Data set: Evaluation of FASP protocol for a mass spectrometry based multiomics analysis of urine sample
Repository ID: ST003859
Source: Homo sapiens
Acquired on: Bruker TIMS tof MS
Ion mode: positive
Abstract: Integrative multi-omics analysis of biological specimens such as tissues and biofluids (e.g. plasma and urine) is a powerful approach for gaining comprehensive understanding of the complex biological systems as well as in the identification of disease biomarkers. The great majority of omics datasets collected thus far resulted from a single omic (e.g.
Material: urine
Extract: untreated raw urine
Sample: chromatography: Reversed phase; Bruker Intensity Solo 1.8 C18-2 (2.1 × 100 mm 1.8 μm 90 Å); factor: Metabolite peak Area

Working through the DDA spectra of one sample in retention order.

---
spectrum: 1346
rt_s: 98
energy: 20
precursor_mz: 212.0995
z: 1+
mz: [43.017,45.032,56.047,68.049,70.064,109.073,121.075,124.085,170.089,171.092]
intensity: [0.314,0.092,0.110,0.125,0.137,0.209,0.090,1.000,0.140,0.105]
label: ["C2H3O+",null,"C3H6N+","C4H6N+","C4H8N+",null,"C7H9N2+ (loss of C2H5NO3)","C6H10N3+ (loss of C3H4O3)",null,null]
ID: Likely formula C9H13N3O3 ([M+H]+, ion C9H14N3O3+). Likely class: Carboxylic acids and derivatives.
Chance of each structure for C9H13N3O3 [M+H]+: N-Acetyl-1-methyl-histidine, CC(=O)NC(Cc1cn(C)cn1)C(=O)O 33% | N-Acetyl-3-methylhistidine, CC(=O)NC(Cc1cncn1C)C(=O)O 4% | other 63%

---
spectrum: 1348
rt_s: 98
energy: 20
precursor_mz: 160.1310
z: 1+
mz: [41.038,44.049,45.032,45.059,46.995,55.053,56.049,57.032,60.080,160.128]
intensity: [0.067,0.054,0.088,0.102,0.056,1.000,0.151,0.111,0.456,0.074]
label: ["C3H5+","C2H6N+","C2H5O+",null,null,"C4H7+","C3H6N+","C3H5O+","C3H10N+",null]
ID: The ion is C8H18NO2+.

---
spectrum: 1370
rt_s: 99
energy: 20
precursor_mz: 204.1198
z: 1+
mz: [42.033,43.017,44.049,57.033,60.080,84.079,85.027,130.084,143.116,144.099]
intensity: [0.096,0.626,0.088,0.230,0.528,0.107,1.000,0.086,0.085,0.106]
label: ["C2H4N+","C2H3O+","C2H6N+","C3H5O+","C3H10N+","C5H10N+","C4H5O2+","C6H12NO2+ (loss of C3H6O2)",null,"C7H14NO2+ (loss of C2H4O2)"]
ID: The ion is C9H18NO4+. Likely class: Fatty Acyls.

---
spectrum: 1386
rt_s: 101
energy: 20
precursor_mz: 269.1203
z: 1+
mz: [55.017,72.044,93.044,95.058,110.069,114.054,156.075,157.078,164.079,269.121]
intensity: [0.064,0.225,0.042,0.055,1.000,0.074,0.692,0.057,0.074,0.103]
label: ["C3H3O+","C3H6NO+","C5H5N2+","C5H7N2+","C5H8N3+ histidine immonium","C5H8NO2+","C6H10N3O2+",null,null,"C11H17N4O4+ precursor"]
ID: C11H16N4O4, seen as [M+H]+; assigned to N-Acetyl-L-carnosine, CC(=O)NCCC(=O)NC(Cc1cnc[nH]1)C(=O)O.
Chance of each structure for C11H16N4O4 [M+H]+: N-Acetyl-L-carnosine, CC(=O)NCCC(=O)NC(Cc1cnc[nH]1)C(=O)O 90% | other 10%

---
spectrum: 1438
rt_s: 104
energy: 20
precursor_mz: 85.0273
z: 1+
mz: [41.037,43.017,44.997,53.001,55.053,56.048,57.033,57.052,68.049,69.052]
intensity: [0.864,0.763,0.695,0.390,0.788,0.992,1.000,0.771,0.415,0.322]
label: ["C3H5+ (loss of CO2)","C2H3O+ (loss of C2H2O)","CHO2+ (loss of C3H4)","C3HO+ (loss of CH4O)",null,null,"C3H5O+ (loss of CO)",null,null,null]
ID: The ion is C4H5O2+. May be an in-source fragment.

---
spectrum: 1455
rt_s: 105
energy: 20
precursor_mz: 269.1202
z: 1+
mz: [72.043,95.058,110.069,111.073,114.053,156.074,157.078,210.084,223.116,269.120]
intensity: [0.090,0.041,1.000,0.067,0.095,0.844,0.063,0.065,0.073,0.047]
label: ["C3H6NO+","C5H7N2+","C5H8N3+ histidine immonium",null,"C5H8NO2+","C6H10N3O2+",null,"C9H12N3O3+ (loss of C2H5NO)","C10H15N4O2+ (loss of CH2O2)","C11H17N4O4+ precursor"]
ID: C11H16N4O4, seen as [M+H]+; assigned to N-Acetyl-L-carnosine, CC(=O)NCCC(=O)NC(Cc1cnc[nH]1)C(=O)O.
Chance of each structure for C11H16N4O4 [M+H]+: N-Acetyl-L-carnosine, CC(=O)NCCC(=O)NC(Cc1cnc[nH]1)C(=O)O 91% | other 9%

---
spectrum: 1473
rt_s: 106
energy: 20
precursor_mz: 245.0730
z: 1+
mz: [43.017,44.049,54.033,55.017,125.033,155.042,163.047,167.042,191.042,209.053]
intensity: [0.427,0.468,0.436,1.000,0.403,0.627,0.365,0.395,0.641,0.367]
label: ["C2H3O+","C2H6N+","C3H4N+","C3H3O+","C5H5N2O2+",null,null,null,null,"C9H9N2O4+ (loss of 2 H2O)"]
ID: Likely formula C9H12N2O6 ([M+H]+, ion C9H13N2O6+).
Chance of each structure for C9H12N2O6 [M+H]+: Pseudouridine, O=c1[nH]cc(C2OC(CO)C(O)C2O)c(=O)[nH]1 34% | 5-(3,4,5-trihydroxyoxan-2-yl)-1H-pyrimidine-2,4-dione, O=c1[nH]cc(C2OCC(O)C(O)C2O)c(=O)[nH]1 7% | O=C1C=NC(C2OC(CO)C(O)C2O)C(=O)N1 5% | O=C1N=NC=C1C1OC(CO)C(O)C(O)C1O 4% | O=c1cc(C2OC(CO)C(O)C2O)[nH]c(=O)[nH]1 3% | other 47%

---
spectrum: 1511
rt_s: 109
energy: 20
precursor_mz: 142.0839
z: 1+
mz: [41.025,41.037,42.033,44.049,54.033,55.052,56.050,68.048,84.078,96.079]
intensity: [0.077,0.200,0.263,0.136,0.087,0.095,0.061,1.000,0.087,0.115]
label: [null,"C3H5+","C2H4N+","C2H6N+ (loss of C5H6O2)","C3H4N+ (loss of C4H8O2)",null,"C3H6N+ (loss of C4H6O2)","C4H6N+ (loss of C3H6O2)",null,"C6H10N+ (loss of CH2O2)"]
ID: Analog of 1-(dimethylamino)cyclopropanecarboxylic acid (CN(C)C1(C(=O)O)CC1); mass difference +12.0000, +C. Likely C7H11NO2, observed as [M+H]+. The scaffold is a hypothesis.

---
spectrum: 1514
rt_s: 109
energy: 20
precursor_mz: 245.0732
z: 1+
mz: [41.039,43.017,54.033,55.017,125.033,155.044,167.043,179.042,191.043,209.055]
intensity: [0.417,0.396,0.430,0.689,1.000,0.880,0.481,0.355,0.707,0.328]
label: ["C3H5+","C2H3O+","C3H4N+","C3H3O+","C5H5N2O2+","C6H7N2O3+ (loss of C3H6O3)","C7H7N2O3+ (loss of C2H6O3)","C8H7N2O3+ (loss of CH6O3)","C9H7N2O3+ (loss of 3 H2O)","C9H9N2O4+ (loss of 2 H2O)"]
ID: Likely formula C9H12N2O6 ([M+H]+, ion C9H13N2O6+).
Chance of each structure for C9H12N2O6 [M+H]+: Pseudouridine, O=c1[nH]cc(C2OC(CO)C(O)C2O)c(=O)[nH]1 35% | 5-(3,4,5-trihydroxyoxan-2-yl)-1H-pyrimidine-2,4-dione, O=c1[nH]cc(C2OCC(O)C(O)C2O)c(=O)[nH]1 7% | O=C1C=NC(C2OC(CO)C(O)C2O)C(=O)N1 5% | O=C1N=NC=C1C1OC(CO)C(O)C(O)C1O 4% | O=c1cc(C2OC(CO)C(O)C2O)[nH]c(=O)[nH]1 3% | other 46%

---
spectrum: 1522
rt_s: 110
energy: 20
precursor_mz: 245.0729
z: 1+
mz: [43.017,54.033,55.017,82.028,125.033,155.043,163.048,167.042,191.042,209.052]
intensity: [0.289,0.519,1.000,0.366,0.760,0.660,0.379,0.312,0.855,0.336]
label: ["C2H3O+","C3H4N+","C3H3O+","C4H4NO+","C5H5N2O2+","C6H7N2O3+ (loss of C3H6O3)","C8H7N2O2+ (loss of CH6O4)",null,null,null]
ID: Likely formula C9H12N2O6 ([M+H]+, ion C9H13N2O6+).
Chance of each structure for C9H12N2O6 [M+H]+: Pseudouridine, O=c1[nH]cc(C2OC(CO)C(O)C2O)c(=O)[nH]1 35% | 5-(3,4,5-trihydroxyoxan-2-yl)-1H-pyrimidine-2,4-dione, O=c1[nH]cc(C2OCC(O)C(O)C2O)c(=O)[nH]1 7% | O=C1C=NC(C2OC(CO)C(O)C2O)C(=O)N1 5% | O=C1N=NC=C1C1OC(CO)C(O)C(O)C1O 4% | O=c1cc(C2OC(CO)C(O)C2O)[nH]c(=O)[nH]1 3% | other 46%

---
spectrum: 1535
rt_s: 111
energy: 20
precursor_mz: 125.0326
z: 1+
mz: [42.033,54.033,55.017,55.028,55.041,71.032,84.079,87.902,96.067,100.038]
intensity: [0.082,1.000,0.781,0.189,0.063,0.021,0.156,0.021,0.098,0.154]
label: ["C2H4N+ (loss of C3HNO2)","C3H4N+ (loss of C2HNO2)","C3H3O+ (loss of C2H2N2O)","C2H3N2+ (loss of C3H2O2)",null,null,null,null,null,null]
ID: The ion is C5H5N2O2+.

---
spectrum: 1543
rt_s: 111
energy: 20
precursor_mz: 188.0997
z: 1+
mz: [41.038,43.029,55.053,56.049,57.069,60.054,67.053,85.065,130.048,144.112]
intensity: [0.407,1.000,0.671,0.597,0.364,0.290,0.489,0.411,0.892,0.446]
label: ["C3H5+",null,"C4H7+","C3H6N+","C4H9+",null,"C5H7+","C5H9O+","C5H8NO3+ (loss of C2H6N2)","C6H14N3O+ (loss of CO2)"]
ID: Likely formula C7H13N3O3 ([M+H]+, ion C7H14N3O3+).
Chance of each structure for C7H13N3O3 [M+H]+: 6-(diaminomethylideneamino)-2-oxohexanoic acid, NC(N)=NCCCCC(=O)C(=O)O 22% | 5-guanidino-3-methyl-2-oxopentanoic acid, CC(CCNC(=N)N)C(=O)C(=O)O 14% | other 64%

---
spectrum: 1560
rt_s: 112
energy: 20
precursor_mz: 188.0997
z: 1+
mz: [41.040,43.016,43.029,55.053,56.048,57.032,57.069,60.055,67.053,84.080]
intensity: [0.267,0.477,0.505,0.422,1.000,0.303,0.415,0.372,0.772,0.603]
label: ["C3H5+","C2H3O+",null,"C4H7+","C3H6N+",null,"C4H9+",null,"C5H7+","C5H10N+"]
ID: Likely formula C7H13N3O3 ([M+H]+, ion C7H14N3O3+).
Chance of each structure for C7H13N3O3 [M+H]+: 6-(diaminomethylideneamino)-2-oxohexanoic acid, NC(N)=NCCCCC(=O)C(=O)O 22% | 5-guanidino-3-methyl-2-oxopentanoic acid, CC(CCNC(=N)N)C(=O)C(=O)O 14% | other 64%

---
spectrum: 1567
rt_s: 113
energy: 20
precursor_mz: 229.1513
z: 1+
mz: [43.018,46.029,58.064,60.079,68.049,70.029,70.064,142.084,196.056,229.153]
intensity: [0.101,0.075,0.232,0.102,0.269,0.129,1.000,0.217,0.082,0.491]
label: ["C2H3O+","CH4NO+","C3H8N+","C3H10N+","C4H6N+","C3H4NO+","C4H8N+","C7H12NO2+ (loss of C4H9NO)",null,"C11H21N2O3+ precursor"]
ID: The ion is C11H21N2O3+.
Chance of each structure for C11H20N2O3 [M]+: Tmap, CC(C(=O)N1CCCC1C(=O)[O-])[N+](C)(C)C 10% | other 90%

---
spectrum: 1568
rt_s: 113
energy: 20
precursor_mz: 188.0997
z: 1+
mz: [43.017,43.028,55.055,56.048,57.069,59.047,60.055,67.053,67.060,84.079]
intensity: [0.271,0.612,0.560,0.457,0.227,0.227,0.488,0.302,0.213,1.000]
label: ["C2H3O+",null,"C4H7+","C3H6N+","C4H9+",null,null,"C5H7+",null,"C5H10N+"]
ID: Likely formula C7H13N3O3 ([M+H]+, ion C7H14N3O3+).
Chance of each structure for C7H13N3O3 [M+H]+: 6-(diaminomethylideneamino)-2-oxohexanoic acid, NC(N)=NCCCCC(=O)C(=O)O 21% | 5-guanidino-3-methyl-2-oxopentanoic acid, CC(CCNC(=N)N)C(=O)C(=O)O 14% | other 65%

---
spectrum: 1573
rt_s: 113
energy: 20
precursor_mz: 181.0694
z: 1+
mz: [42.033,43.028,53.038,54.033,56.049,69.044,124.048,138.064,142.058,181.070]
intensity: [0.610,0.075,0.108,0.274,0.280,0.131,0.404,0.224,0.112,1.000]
label: ["C2H4N+",null,"C4H5+","C3H4N+","C3H6N+","C3H5N2+","C5H6N3O+ (loss of C2H3NO)","C6H8N3O+ (loss of HNCO)",null,"C7H9N4O2+ precursor"]
ID: Likely formula C7H8N4O2 ([M+H]+, ion C7H9N4O2+).
Chance of each structure for C7H8N4O2 [M+H]+: 1,8-dimethyl-3,7-dihydropurine-2,6-dione, Cc1nc2[nH]c(=O)n(C)c(=O)c2[nH]1 16% | 3,6-dimethyl-7,9-dihydropurine-2,8-dione, Cc1nc(=O)n(C)c2[nH]c(=O)[nH]c12 13% | Paraxanthine, Cn1c(O)nc2ncn(C)c2c1=O 12% | 1,7-dimethyl-9H-purine-6,8-dione, Cn1cnc2[nH]c(=O)n(C)c2c1=O 6% | other 53%

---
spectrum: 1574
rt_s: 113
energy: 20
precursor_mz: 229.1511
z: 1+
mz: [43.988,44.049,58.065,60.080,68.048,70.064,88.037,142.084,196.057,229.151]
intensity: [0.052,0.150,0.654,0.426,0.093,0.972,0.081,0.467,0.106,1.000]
label: [null,"C2H6N+","C3H8N+","C3H10N+","C4H6N+","C4H8N+","C3H6NO2+","C7H12NO2+ (loss of C4H9NO)",null,"C11H21N2O3+ precursor"]
ID: The ion is C11H21N2O3+. Likely class: Carboxylic acids and derivatives.
Chance of each structure for C11H20N2O3 [M]+: Tmap, CC(C(=O)N1CCCC1C(=O)[O-])[N+](C)(C)C 10% | other 90%

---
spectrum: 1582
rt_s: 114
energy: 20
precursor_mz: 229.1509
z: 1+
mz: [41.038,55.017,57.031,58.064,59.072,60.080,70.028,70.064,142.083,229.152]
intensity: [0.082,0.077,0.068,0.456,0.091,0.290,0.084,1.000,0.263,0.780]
label: ["C3H5+","C3H3O+",null,"C3H8N+",null,"C3H10N+","C3H4NO+","C4H8N+",null,"C11H21N2O3+ precursor"]
ID: The ion is C11H21N2O3+. Likely class: Carboxylic acids and derivatives.
Chance of each structure for C11H20N2O3 [M]+: Tmap, CC(C(=O)N1CCCC1C(=O)[O-])[N+](C)(C)C 10% | other 90%

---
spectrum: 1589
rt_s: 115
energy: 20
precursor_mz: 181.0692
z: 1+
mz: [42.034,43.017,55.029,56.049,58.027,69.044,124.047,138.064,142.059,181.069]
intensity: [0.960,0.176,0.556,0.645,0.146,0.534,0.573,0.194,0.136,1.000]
label: ["C2H4N+","C2H3O+","C2H3N2+","C3H6N+",null,"C3H5N2+",null,"C6H8N3O+ (loss of HNCO)","C5H8N3O2+ (loss of C2HN)","C7H9N4O2+ precursor"]
ID: Likely formula C7H8N4O2 ([M+H]+, ion C7H9N4O2+).
Chance of each structure for C7H8N4O2 [M+H]+: 1,8-dimethyl-3,7-dihydropurine-2,6-dione, Cc1nc2[nH]c(=O)n(C)c(=O)c2[nH]1 16% | 3,6-dimethyl-7,9-dihydropurine-2,8-dione, Cc1nc(=O)n(C)c2[nH]c(=O)[nH]c12 13% | Paraxanthine, Cn1c(O)nc2ncn(C)c2c1=O 12% | 1,7-dimethyl-9H-purine-6,8-dione, Cn1cnc2[nH]c(=O)n(C)c2c1=O 6% | other 53%

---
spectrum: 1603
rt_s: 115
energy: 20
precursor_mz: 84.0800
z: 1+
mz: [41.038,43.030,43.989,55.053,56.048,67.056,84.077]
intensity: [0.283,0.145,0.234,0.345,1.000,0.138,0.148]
label: ["C3H5+ (loss of C2H5N)",null,null,"C4H7+ (loss of CH3N)","C3H6N+ (loss of C2H4)",null,null]
ID: The ion is C5H10N+.
Chance of each structure: Prolinol, OCC1CCCN1 as [M+H-H2O]+ 26% | piperidin-3-ol, OC1CCCNC1 as [M+H-H2O]+ 10% | Tetrahydropyridine, C1=CNCCC1 as [M+H]+ 5% | other 59%
